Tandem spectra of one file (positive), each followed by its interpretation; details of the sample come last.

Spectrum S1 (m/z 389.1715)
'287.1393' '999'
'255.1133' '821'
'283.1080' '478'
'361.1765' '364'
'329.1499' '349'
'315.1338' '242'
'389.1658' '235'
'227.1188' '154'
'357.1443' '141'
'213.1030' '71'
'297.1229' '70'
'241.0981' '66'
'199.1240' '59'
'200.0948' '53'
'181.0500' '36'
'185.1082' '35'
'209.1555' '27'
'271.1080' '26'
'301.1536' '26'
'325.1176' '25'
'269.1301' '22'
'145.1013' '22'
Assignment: Fragments: 287.1393 C16H19N2O3+, 283.1080 C16H15N2O3+, 255.1133 C15H15N2O2+. C20H25N2O6+; most likely C20H24N2O6 as [M+H]+. No structure assigned. (p = 0.90). Eluted at 461 s.

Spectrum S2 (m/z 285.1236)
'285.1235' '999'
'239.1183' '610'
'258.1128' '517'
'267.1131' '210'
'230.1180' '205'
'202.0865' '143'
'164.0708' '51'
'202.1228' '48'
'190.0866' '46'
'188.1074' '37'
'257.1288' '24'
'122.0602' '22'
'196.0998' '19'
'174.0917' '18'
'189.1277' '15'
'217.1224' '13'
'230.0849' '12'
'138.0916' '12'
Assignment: Assigned ions: 267.1131 C16H15N2O2+, 258.1128 C15H16NO3+, 239.1183 C15H15N2O+, 230.1180 C14H16NO2+. C16H17N2O3+; most likely C16H16N2O3 as [M+H]+. No structure assigned. (p = 0.85). Eluted at 461 s.

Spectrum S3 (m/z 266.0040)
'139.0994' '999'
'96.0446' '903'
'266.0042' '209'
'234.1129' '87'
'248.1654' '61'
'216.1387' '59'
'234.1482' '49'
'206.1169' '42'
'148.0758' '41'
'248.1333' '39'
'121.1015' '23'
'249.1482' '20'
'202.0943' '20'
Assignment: Unknown. Eluted at 463 s.

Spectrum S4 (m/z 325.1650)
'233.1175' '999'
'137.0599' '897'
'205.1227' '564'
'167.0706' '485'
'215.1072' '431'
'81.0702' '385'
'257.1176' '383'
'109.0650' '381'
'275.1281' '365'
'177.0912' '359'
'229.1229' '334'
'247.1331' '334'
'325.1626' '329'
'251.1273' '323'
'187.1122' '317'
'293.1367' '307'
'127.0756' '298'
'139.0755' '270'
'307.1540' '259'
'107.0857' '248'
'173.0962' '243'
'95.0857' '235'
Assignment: Fragment formulas: 233.1175 C14H17O3+, 205.1227 C13H17O2+, 137.0599 C8H9O2+. C17H25O6+; most likely C17H24O6 as [M+H]+. No structure assigned. (p = 0.84). Eluted at 466 s.

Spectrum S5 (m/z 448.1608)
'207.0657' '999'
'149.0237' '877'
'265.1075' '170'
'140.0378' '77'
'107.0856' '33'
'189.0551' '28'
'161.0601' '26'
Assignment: Assigned ions: 265.1075 C14H17O5+, 207.0657 C11H11O4+, 149.0237 C8H5O3+. C22H26NO9+; most likely C22H22O9 as [M+NH4]+. No structure assigned. (p = 0.99). Eluted at 469 s.

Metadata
Source given for the study: environmental samples
Instrument: Q Exactive
Preparation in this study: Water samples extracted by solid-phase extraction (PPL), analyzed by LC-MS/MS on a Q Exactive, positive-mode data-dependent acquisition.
Study design: Untargeted LC-MS/MS of solid-phase extracted dissolved organic matter from coral reef waters around Moorea. Samples include reef and mesocosm incubation waters with corals and algae, plus process blanks.
Setting: coral reef, Moorea
Material: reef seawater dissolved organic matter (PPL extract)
Extract: solid-phase extraction (PPL)
Study: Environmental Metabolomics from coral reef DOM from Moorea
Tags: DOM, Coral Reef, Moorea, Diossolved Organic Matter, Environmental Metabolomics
